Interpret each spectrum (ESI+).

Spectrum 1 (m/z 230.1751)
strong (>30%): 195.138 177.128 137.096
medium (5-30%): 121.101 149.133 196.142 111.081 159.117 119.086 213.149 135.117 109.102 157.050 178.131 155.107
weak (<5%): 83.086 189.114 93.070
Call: C12H24NO3+; most likely C12H20O3 as [M+NH4]+. No structure assigned. (p = 0.96). It comes off at 4.7 min.
Peaks:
- 213.149 C12H21O3+ (loss of NH3)
- 195.138 C12H19O2+ (loss of H2O + NH3)
- 177.128 C12H17O+ (loss of 2 H2O + NH3)
- 159.117 C12H15+ (loss of H9NO3)
- 155.107 C9H15O2+ (loss of C3H9NO)
- 149.133 C11H17+ (loss of CH7NO3)
- 137.096 C9H13O+ (loss of C3H11NO2)
- 135.117 C10H15+ (loss of C2H9NO3)
- 121.101 C9H13+ (loss of C3H11NO3)
- 119.086 C9H11+ (loss of C3H13NO3)
- 111.081 C7H11O+ (loss of C5H13NO2)
- 109.102 C8H13+ (loss of C4H11NO3)
- 83.086 C6H11+ (loss of C6H13NO3)

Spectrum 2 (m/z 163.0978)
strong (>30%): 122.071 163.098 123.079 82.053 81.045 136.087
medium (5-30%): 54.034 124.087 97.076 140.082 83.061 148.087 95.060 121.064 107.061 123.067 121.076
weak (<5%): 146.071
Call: The ion is C8H11N4+. (p = 1.00). It comes off at 7.5 min.
Peaks:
- 163.098 C8H11N4+ (precursor)
- 136.087 C7H10N3+ (loss of HCN)
- 124.087 C6H10N3+ (loss of C2HN)
- 123.079 C6H9N3+•
- 123.067 C5H7N4+ (loss of C3H4)
- 122.071 C6H8N3+ (loss of C2H3N)
- 121.076 C7H9N2+ (loss of CH2N2)
- 107.061 C6H7N2+ (loss of C2H4N2)
- 97.076 C5H9N2+ (loss of C3H2N2)
- 95.060 C5H7N2+ (loss of C3H4N2)
- 83.061 C4H7N2+ (loss of C4H4N2)
- 81.045 C4H5N2+ (loss of C4H6N2)
- 54.034 C3H4N+ (loss of C5H7N3)

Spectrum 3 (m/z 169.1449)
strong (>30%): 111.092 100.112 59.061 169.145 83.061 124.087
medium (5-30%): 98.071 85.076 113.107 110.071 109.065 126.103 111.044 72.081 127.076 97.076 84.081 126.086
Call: C8H17N4+; most likely C8H16N4 as [M+H]+. No structure assigned. (p = 0.81). It comes off at 7.5 min.
Peaks:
- 169.145 C8H17N4+ (precursor)
- 126.103 C6H12N3+ (loss of C2H5N)
- 124.087 C6H10N3+ (loss of C2H7N)
- 113.107 C6H13N2+ (loss of C2H4N2)
- 111.092 C6H11N2+ (loss of C2H6N2)
- 110.071 C5H8N3+ (loss of C3H9N)
- 100.112 C6H14N+ (loss of C2H3N3)
- 98.071 C4H8N3+ (loss of C4H9N)
- 97.076 C5H9N2+ (loss of C3H8N2)
- 85.076 C4H9N2+ (loss of C4H8N2)
- 84.081 C5H10N+ (loss of C3H7N3)
- 83.061 C4H7N2+ (loss of C4H10N2)
- 72.081 C4H10N+ (loss of C4H7N3)
- 59.061 C2H7N2+ (loss of C6H10N2)

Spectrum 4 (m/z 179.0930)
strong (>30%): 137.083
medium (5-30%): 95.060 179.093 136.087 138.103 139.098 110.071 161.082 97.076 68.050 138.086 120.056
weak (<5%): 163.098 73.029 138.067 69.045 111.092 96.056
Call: The ion is C8H11N4O+. (p = 0.96). It comes off at 7.4 min.
Peaks:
- 179.093 C8H11N4O+ (precursor)
- 161.082 C8H9N4+ (loss of H2O)
- 137.083 C6H9N4+ (loss of C2H2O)
- 136.087 C7H10N3+ (loss of HNCO)
- 120.056 C6H6N3+ (loss of C2H5NO)
- 110.071 C5H8N3+ (loss of C3H3NO)
- 97.076 C5H9N2+ (loss of C3H2N2O)
- 95.060 C5H7N2+ (loss of C3H4N2O)
- 68.050 C4H6N+ (loss of C4H5N3O)

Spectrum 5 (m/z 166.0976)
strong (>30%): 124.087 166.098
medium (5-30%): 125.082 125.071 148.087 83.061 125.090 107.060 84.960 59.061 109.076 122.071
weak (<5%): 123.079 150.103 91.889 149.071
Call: C8H12N3O+; most likely C8H11N3O as [M+H]+. No structure assigned. (p = 0.89). It comes off at 7.1 min.
Peaks:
- 166.098 C8H12N3O+ (precursor)
- 148.087 C8H10N3+ (loss of H2O)
- 125.071 C6H9N2O+ (loss of C2H3N)
- 124.087 C6H10N3+ (loss of C2H2O)
- 122.071 C6H8N3+ (loss of C2H4O)
- 109.076 C6H9N2+ (loss of C2H3NO)
- 107.060 C6H7N2+ (loss of C2H5NO)
- 83.061 C4H7N2+ (loss of C4H5NO)
- 59.061 C2H7N2+ (loss of C6H5NO)
Candidates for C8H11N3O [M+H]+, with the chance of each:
- N-(2,5-dimethylpyrimidin-4-yl)acetamide, CC(=O)Nc1nc(C)ncc1C (in silico) 0.09
- CC(=O)Nc1cnc(C)nc1C (in silico) 0.04
- CC(=O)Nc1nc(C)cnc1C (in silico) 0.04
- not listed 0.83

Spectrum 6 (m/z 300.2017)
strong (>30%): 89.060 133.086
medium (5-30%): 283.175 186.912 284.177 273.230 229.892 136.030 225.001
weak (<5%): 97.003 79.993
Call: Best structure, with high confidence: Hexaethylene glycol, OCCOCCOCCOCCOCCOCCO (C12H26O7, [M+NH4]+). (p = 0.93). It comes off at 2.5 min.
Peaks:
- 283.175 C12H27O7+ (loss of NH3)
- 133.086 C6H13O3+ (piece *CCOCCOCCO)
- 89.060 C4H9O2+ (piece *CCOCCO)
Candidates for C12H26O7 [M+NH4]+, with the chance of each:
- Hexaethylene glycol, OCCOCCOCCOCCOCCOCCO 0.93
- not listed 0.07

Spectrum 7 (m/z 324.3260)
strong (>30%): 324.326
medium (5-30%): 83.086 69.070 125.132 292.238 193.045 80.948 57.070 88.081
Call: The ion is C21H42NO+. (p = 0.95). It comes off at 6.3 min.
Peaks:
- 324.326 C21H42NO+ (precursor)
- 125.132 C9H17+ (loss of C12H25NO)
- 83.086 C6H11+
- 69.070 C5H9+
- 57.070 C4H9+

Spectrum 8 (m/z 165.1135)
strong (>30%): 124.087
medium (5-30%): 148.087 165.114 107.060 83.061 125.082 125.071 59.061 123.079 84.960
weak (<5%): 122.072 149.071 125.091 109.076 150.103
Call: The ion is C8H13N4+. (p = 1.00). It comes off at 7.1 min.
Peaks:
- 165.114 C8H13N4+ (precursor)
- 148.087 C8H10N3+ (loss of NH3)
- 125.082 C5H9N4+ (loss of C3H4)
- 124.087 C6H10N3+ (loss of C2H3N)
- 122.072 C6H8N3+ (loss of C2H5N)
- 107.060 C6H7N2+ (loss of C2H6N2)
- 83.061 C4H7N2+ (loss of C4H6N2)
- 59.061 C2H7N2+ (loss of C6H6N2)

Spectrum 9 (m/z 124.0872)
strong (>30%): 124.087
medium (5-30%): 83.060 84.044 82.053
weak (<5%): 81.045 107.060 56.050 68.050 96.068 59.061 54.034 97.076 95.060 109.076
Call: The ion is C6H10N3+. (p = 1.00). It comes off at 7.4 min.
Peaks:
- 124.087 C6H10N3+ (precursor)
- 107.060 C6H7N2+ (loss of NH3)
- 97.076 C5H9N2+ (loss of HCN)
- 95.060 C5H7N2+ (loss of CH3N)
- 83.060 C4H7N2+ (loss of C2H3N)
- 81.045 C4H5N2+ (loss of C2H5N)
- 68.050 C4H6N+ (loss of C2H4N2)
- 59.061 C2H7N2+ (loss of C4H3N)
- 56.050 C3H6N+ (loss of C3H4N2)
- 54.034 C3H4N+ (loss of C3H6N2)

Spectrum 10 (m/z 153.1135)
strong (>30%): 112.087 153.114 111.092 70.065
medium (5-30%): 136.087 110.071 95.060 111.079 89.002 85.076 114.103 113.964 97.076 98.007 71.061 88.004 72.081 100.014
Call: The ion is C7H13N4+. (p = 1.00). It comes off at 7.1 min.
Peaks:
- 153.114 C7H13N4+ (precursor)
- 136.087 C7H10N3+ (loss of NH3)
- 114.103 C5H12N3+ (loss of C2HN)
- 112.087 C5H10N3+ (loss of C2H3N)
- 111.092 C6H11N2+ (loss of CH2N2)
- 110.071 C5H8N3+ (loss of C2H5N)
- 97.076 C5H9N2+ (loss of C2H4N2)
- 95.060 C5H7N2+ (loss of C2H6N2)
- 85.076 C4H9N2+ (loss of C3H4N2)
- 72.081 C4H10N+ (loss of C3H3N3)
- 71.061 C3H7N2+ (loss of C4H6N2)
- 70.065 C4H8N+ (loss of C3H5N3)

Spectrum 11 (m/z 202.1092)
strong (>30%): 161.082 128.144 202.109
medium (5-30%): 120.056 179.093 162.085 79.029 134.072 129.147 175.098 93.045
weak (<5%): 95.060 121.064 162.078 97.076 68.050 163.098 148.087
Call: The ion is C10H12N5+. (p = 0.98). It comes off at 7.6 min.
Peaks:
- 202.109 C10H12N5+ (precursor)
- 175.098 C9H11N4+ (loss of HCN)
- 162.078 C7H8N5+ (loss of C3H4)
- 161.082 C8H9N4+ (loss of C2H3N)
- 134.072 C7H8N3+ (loss of C3H4N2)
- 120.056 C6H6N3+ (loss of C4H6N2)
- 95.060 C5H7N2+ (loss of C5H5N3)
- 93.045 C5H5N2+ (loss of C5H7N3)
- 79.029 C4H3N2+ (loss of C6H9N3)

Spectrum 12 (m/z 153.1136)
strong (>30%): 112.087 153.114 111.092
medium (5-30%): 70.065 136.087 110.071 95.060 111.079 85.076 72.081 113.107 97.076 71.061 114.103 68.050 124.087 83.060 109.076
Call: The ion is C7H13N4+. (p = 1.00). It comes off at 7.4 min.
Peaks:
- 153.114 C7H13N4+ (precursor)
- 136.087 C7H10N3+ (loss of NH3)
- 124.087 C6H10N3+ (loss of CH3N)
- 114.103 C5H12N3+ (loss of C2HN)
- 113.107 C6H13N2+ (loss of CN2)
- 112.087 C5H10N3+ (loss of C2H3N)
- 111.092 C6H11N2+ (loss of CH2N2)
- 110.071 C5H8N3+ (loss of C2H5N)
- 109.076 C6H9N2+ (loss of CH4N2)
- 97.076 C5H9N2+ (loss of C2H4N2)
- 95.060 C5H7N2+ (loss of C2H6N2)
- 85.076 C4H9N2+ (loss of C3H4N2)
- 83.060 C4H7N2+ (loss of C3H6N2)
- 72.081 C4H10N+ (loss of C3H3N3)
- 71.061 C3H7N2+ (loss of C4H6N2)
- 70.065 C4H8N+ (loss of C3H5N3)
- 68.050 C4H6N+ (loss of C3H7N3)

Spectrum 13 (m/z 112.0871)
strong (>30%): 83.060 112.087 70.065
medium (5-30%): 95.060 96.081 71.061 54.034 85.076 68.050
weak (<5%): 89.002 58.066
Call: The ion is C5H10N3+. (p = 1.00). It comes off at 7.4 min.
Peaks:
- 112.087 C5H10N3+ (precursor)
- 95.060 C5H7N2+ (loss of NH3)
- 85.076 C4H9N2+ (loss of HCN)
- 83.060 C4H7N2+ (loss of CH3N)
- 71.061 C3H7N2+ (loss of C2H3N)
- 70.065 C4H8N+ (loss of CH2N2)
- 68.050 C4H6N+ (loss of CH4N2)
- 54.034 C3H4N+ (loss of C2H6N2)

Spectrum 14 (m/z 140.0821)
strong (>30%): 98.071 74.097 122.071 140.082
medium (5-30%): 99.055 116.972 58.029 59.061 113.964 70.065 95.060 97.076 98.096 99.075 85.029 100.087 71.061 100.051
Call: C6H10N3O+; most likely C6H9N3O as [M+H]+. No structure assigned. (p = 0.91). It comes off at 7.2 min.
Peaks:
- 140.082 C6H10N3O+ (precursor)
- 122.071 C6H8N3+ (loss of H2O)
- 100.051 C3H6N3O+ (loss of C3H4)
- 99.055 C4H7N2O+ (loss of C2H3N)
- 98.071 C4H8N3+ (loss of C2H2O)
- 97.076 C5H9N2+ (loss of HNCO)
- 95.060 C5H7N2+ (loss of CH3NO)
- 71.061 C3H7N2+ (loss of C3H3NO)
- 70.065 C4H8N+ (loss of C2H2N2O)
- 59.061 C2H7N2+ (loss of C4H3NO)
- 58.029 C2H4NO+ (loss of C4H6N2)

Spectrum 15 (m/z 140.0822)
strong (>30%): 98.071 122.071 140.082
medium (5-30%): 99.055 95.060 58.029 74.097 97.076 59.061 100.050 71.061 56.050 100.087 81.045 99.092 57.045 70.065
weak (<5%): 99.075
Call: C6H10N3O+; most likely C6H9N3O as [M+H]+. No structure assigned. Likely class: Organonitrogen compounds. (p = 0.95). It comes off at 7.6 min.
Peaks:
- 140.082 C6H10N3O+ (precursor)
- 122.071 C6H8N3+ (loss of H2O)
- 100.050 C3H6N3O+ (loss of C3H4)
- 99.055 C4H7N2O+ (loss of C2H3N)
- 98.071 C4H8N3+ (loss of C2H2O)
- 97.076 C5H9N2+ (loss of HNCO)
- 95.060 C5H7N2+ (loss of CH3NO)
- 81.045 C4H5N2+ (loss of C2H5NO)
- 71.061 C3H7N2+ (loss of C3H3NO)
- 70.065 C4H8N+ (loss of C2H2N2O)
- 59.061 C2H7N2+ (loss of C4H3NO)
- 58.029 C2H4NO+ (loss of C4H6N2)
- 57.045 C2H5N2+ (loss of C4H5NO)
- 56.050 C3H6N+ (loss of C3H4N2O)

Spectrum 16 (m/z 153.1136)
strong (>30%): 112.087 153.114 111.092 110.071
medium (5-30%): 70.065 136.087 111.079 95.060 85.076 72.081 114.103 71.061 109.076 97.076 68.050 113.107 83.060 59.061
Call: The ion is C7H13N4+. (p = 1.00). It comes off at 7.5 min.
Peaks:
- 153.114 C7H13N4+ (precursor)
- 136.087 C7H10N3+ (loss of NH3)
- 114.103 C5H12N3+ (loss of C2HN)
- 113.107 C6H13N2+ (loss of CN2)
- 112.087 C5H10N3+ (loss of C2H3N)
- 111.092 C6H11N2+ (loss of CH2N2)
- 110.071 C5H8N3+ (loss of C2H5N)
- 109.076 C6H9N2+ (loss of CH4N2)
- 97.076 C5H9N2+ (loss of C2H4N2)
- 95.060 C5H7N2+ (loss of C2H6N2)
- 85.076 C4H9N2+ (loss of C3H4N2)
- 83.060 C4H7N2+ (loss of C3H6N2)
- 72.081 C4H10N+ (loss of C3H3N3)
- 71.061 C3H7N2+ (loss of C4H6N2)
- 70.065 C4H8N+ (loss of C3H5N3)
- 68.050 C4H6N+ (loss of C3H7N3)
- 59.061 C2H7N2+ (loss of C5H6N2)

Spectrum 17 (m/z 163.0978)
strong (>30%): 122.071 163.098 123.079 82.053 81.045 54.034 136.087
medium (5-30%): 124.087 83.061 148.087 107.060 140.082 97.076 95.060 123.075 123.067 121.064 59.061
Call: The ion is C8H11N4+. (p = 1.00). It comes off at 7.3 min.
Peaks:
- 163.098 C8H11N4+ (precursor)
- 136.087 C7H10N3+ (loss of HCN)
- 124.087 C6H10N3+ (loss of C2HN)
- 123.079 C6H9N3+•
- 123.067 C5H7N4+ (loss of C3H4)
- 122.071 C6H8N3+ (loss of C2H3N)
- 107.060 C6H7N2+ (loss of C2H4N2)
- 97.076 C5H9N2+ (loss of C3H2N2)
- 95.060 C5H7N2+ (loss of C3H4N2)
- 83.061 C4H7N2+ (loss of C4H4N2)
- 81.045 C4H5N2+ (loss of C4H6N2)
- 59.061 C2H7N2+ (loss of C6H4N2)
- 54.034 C3H4N+ (loss of C5H7N3)

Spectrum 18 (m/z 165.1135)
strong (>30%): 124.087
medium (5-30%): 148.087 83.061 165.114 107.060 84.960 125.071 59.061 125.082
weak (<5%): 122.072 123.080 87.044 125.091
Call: The ion is C8H13N4+. (p = 1.00). It comes off at 6.9 min.
Peaks:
- 165.114 C8H13N4+ (precursor)
- 148.087 C8H10N3+ (loss of NH3)
- 125.082 C5H9N4+ (loss of C3H4)
- 124.087 C6H10N3+ (loss of C2H3N)
- 122.072 C6H8N3+ (loss of C2H5N)
- 107.060 C6H7N2+ (loss of C2H6N2)
- 83.061 C4H7N2+ (loss of C4H6N2)
- 59.061 C2H7N2+ (loss of C6H6N2)

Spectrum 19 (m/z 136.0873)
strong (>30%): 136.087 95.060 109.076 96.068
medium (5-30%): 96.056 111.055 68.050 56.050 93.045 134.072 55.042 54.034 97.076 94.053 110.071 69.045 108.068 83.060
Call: The ion is C7H10N3+. (p = 0.94). It comes off at 7.6 min.
Peaks:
- 136.087 C7H10N3+ (precursor)
- 110.071 C5H8N3+ (loss of C2H2)
- 109.076 C6H9N2+ (loss of HCN)
- 108.068 C6H8N2+•
- 97.076 C5H9N2+ (loss of C2HN)
- 96.056 C4H6N3+ (loss of C3H4)
- 95.060 C5H7N2+ (loss of C2H3N)
- 94.053 C5H6N2+•
- 93.045 C5H5N2+ (loss of C2H5N)
- 83.060 C4H7N2+ (loss of C3H3N)
- 69.045 C3H5N2+ (loss of C4H5N)
- 68.050 C4H6N+ (loss of C3H4N2)
- 56.050 C3H6N+ (loss of C4H4N2)
- 54.034 C3H4N+ (loss of C4H6N2)

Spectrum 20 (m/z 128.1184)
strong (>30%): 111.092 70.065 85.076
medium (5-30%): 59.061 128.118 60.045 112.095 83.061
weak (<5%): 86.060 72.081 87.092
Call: The ion is C6H14N3+. (p = 1.00). It comes off at 7.3 min.
Peaks:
- 128.118 C6H14N3+ (precursor)
- 111.092 C6H11N2+ (loss of NH3)
- 85.076 C4H9N2+ (loss of C2H5N)
- 83.061 C4H7N2+ (loss of C2H7N)
- 72.081 C4H10N+ (loss of C2H4N2)
- 70.065 C4H8N+ (loss of C2H6N2)
- 59.061 C2H7N2+ (loss of C4H7N)
Candidates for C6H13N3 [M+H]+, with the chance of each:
- 2-(2-methyl-4,5-dihydroimidazol-1-yl)ethanamine, CC1=NCCN1CCN 0.10
- not listed 0.90

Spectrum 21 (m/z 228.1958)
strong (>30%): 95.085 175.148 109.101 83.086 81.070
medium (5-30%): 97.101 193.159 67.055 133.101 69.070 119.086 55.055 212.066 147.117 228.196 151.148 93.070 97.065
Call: The ion is C13H26NO2+. (p = 1.00). It comes off at 5.3 min.
Peaks:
- 228.196 C13H26NO2+ (precursor)
- 193.159 C13H21O+ (loss of H2O + NH3)
- 175.148 C13H19+ (loss of 2 H2O + NH3)
- 151.148 C11H19+ (loss of C2H7NO2)
- 147.117 C11H15+ (loss of C2H11NO2)
- 133.101 C10H13+ (loss of C3H13NO2)
- 119.086 C9H11+ (loss of C4H15NO2)
- 109.101 C8H13+ (loss of C5H13NO2)
- 97.101 C7H13+ (loss of C6H13NO2)
- 97.065 C6H9O+ (loss of C7H17NO)
- 95.085 C7H11+ (loss of C6H15NO2)
- 93.070 C7H9+ (loss of C6H17NO2)
- 83.086 C6H11+ (loss of C7H15NO2)
- 81.070 C6H9+ (loss of C7H17NO2)
- 69.070 C5H9+ (loss of C8H17NO2)
- 67.055 C5H7+ (loss of C8H19NO2)
- 55.055 C4H7+ (loss of C9H19NO2)

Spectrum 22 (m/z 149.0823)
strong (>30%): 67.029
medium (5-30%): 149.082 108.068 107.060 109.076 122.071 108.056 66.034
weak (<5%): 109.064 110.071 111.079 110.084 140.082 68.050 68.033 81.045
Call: The ion is C7H9N4+. (p = 1.00). It comes off at 7.6 min.
Peaks:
- 149.082 C7H9N4+ (precursor)
- 122.071 C6H8N3+ (loss of HCN)
- 110.071 C5H8N3+ (loss of C2HN)
- 109.076 C6H9N2+ (loss of CN2)
- 108.068 C6H8N2+•
- 108.056 C5H6N3+ (loss of C2H3N)
- 107.060 C6H7N2+ (loss of CH2N2)
- 67.029 C3H3N2+ (loss of C4H6N2)
- 66.034 C4H4N+ (loss of C3H5N3)

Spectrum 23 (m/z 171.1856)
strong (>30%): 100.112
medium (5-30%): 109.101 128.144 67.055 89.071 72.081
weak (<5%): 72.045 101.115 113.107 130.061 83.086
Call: C10H23N2+; most likely C10H22N2 as [M+H]+. No structure assigned. (p = 0.90). It comes off at 7.0 min.
Peaks:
- 128.144 C8H18N+ (loss of C2H5N)
- 100.112 C6H14N+ (loss of C4H9N)
- 72.081 C4H10N+ (loss of C6H13N)
- 67.055 C5H7+ (loss of C5H16N2)

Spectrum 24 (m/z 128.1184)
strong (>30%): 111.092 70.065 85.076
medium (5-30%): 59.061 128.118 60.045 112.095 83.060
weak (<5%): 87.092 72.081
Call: The ion is C6H14N3+. (p = 1.00). It comes off at 7.5 min.
Peaks:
- 128.118 C6H14N3+ (precursor)
- 111.092 C6H11N2+ (loss of NH3)
- 85.076 C4H9N2+ (loss of C2H5N)
- 83.060 C4H7N2+ (loss of C2H7N)
- 70.065 C4H8N+ (loss of C2H6N2)
- 59.061 C2H7N2+ (loss of C4H7N)
Candidates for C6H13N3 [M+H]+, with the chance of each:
- 2-(2-methyl-4,5-dihydroimidazol-1-yl)ethanamine, CC1=NCCN1CCN 0.10
- not listed 0.90

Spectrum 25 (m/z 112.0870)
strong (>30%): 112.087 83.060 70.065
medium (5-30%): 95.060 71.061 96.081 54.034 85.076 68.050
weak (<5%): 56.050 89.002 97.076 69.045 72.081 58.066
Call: The ion is C5H10N3+. (p = 1.00). It comes off at 7.6 min.
Peaks:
- 112.087 C5H10N3+ (precursor)
- 95.060 C5H7N2+ (loss of NH3)
- 85.076 C4H9N2+ (loss of HCN)
- 83.060 C4H7N2+ (loss of CH3N)
- 71.061 C3H7N2+ (loss of C2H3N)
- 70.065 C4H8N+ (loss of CH2N2)
- 68.050 C4H6N+ (loss of CH4N2)
- 56.050 C3H6N+ (loss of C2H4N2)
- 54.034 C3H4N+ (loss of C2H6N2)

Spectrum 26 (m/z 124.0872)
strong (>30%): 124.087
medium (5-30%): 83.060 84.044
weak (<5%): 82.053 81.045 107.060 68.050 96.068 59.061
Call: The ion is C6H10N3+. (p = 0.96). It comes off at 7.2 min.
Peaks:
- 124.087 C6H10N3+ (precursor)
- 107.060 C6H7N2+ (loss of NH3)
- 83.060 C4H7N2+ (loss of C2H3N)
- 81.045 C4H5N2+ (loss of C2H5N)
- 68.050 C4H6N+ (loss of C2H4N2)
- 59.061 C2H7N2+ (loss of C4H3N)

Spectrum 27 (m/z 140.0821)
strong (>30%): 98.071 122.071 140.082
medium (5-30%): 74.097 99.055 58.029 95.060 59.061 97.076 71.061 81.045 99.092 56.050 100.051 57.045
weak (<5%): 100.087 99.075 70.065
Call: C6H10N3O+; most likely C6H9N3O as [M+H]+. No structure assigned. Likely class: Organonitrogen compounds. (p = 0.95). It comes off at 7.4 min.
Peaks:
- 140.082 C6H10N3O+ (precursor)
- 122.071 C6H8N3+ (loss of H2O)
- 100.051 C3H6N3O+ (loss of C3H4)
- 99.055 C4H7N2O+ (loss of C2H3N)
- 98.071 C4H8N3+ (loss of C2H2O)
- 97.076 C5H9N2+ (loss of HNCO)
- 95.060 C5H7N2+ (loss of CH3NO)
- 81.045 C4H5N2+ (loss of C2H5NO)
- 71.061 C3H7N2+ (loss of C3H3NO)
- 70.065 C4H8N+ (loss of C2H2N2O)
- 59.061 C2H7N2+ (loss of C4H3NO)
- 58.029 C2H4NO+ (loss of C4H6N2)
- 57.045 C2H5N2+ (loss of C4H5NO)
- 56.050 C3H6N+ (loss of C3H4N2O)

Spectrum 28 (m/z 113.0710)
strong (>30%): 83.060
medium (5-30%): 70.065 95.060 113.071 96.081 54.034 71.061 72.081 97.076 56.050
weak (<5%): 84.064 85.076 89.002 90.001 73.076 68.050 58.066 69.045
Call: C5H9N2O+; most likely C5H8N2O as [M+H]+. No structure assigned. (p = 0.77). It comes off at 7.3 min.
Peaks:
- 113.071 C5H9N2O+ (precursor)
- 95.060 C5H7N2+ (loss of H2O)
- 85.076 C4H9N2+ (loss of CO)
- 83.060 C4H7N2+ (loss of CH2O)
- 71.061 C3H7N2+ (loss of C2H2O)
- 70.065 C4H8N+ (loss of HNCO)
- 56.050 C3H6N+ (loss of C2H3NO)
- 54.034 C3H4N+ (loss of C2H5NO)

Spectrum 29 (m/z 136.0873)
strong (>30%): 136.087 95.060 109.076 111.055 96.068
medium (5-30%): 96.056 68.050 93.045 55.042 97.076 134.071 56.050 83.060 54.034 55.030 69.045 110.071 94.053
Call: The ion is C7H10N3+. (p = 0.94). It comes off at 7.4 min.
Peaks:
- 136.087 C7H10N3+ (precursor)
- 110.071 C5H8N3+ (loss of C2H2)
- 109.076 C6H9N2+ (loss of HCN)
- 97.076 C5H9N2+ (loss of C2HN)
- 96.056 C4H6N3+ (loss of C3H4)
- 95.060 C5H7N2+ (loss of C2H3N)
- 94.053 C5H6N2+•
- 93.045 C5H5N2+ (loss of C2H5N)
- 83.060 C4H7N2+ (loss of C3H3N)
- 69.045 C3H5N2+ (loss of C4H5N)
- 68.050 C4H6N+ (loss of C3H4N2)
- 56.050 C3H6N+ (loss of C4H4N2)
- 55.030 C2H3N2+ (loss of C5H7N)
- 54.034 C3H4N+ (loss of C4H6N2)

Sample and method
Mass spectrometer: Q Exactive
Study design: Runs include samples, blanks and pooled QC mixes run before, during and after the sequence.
Dataset: Laboratory UC Berkeley Metabolomics
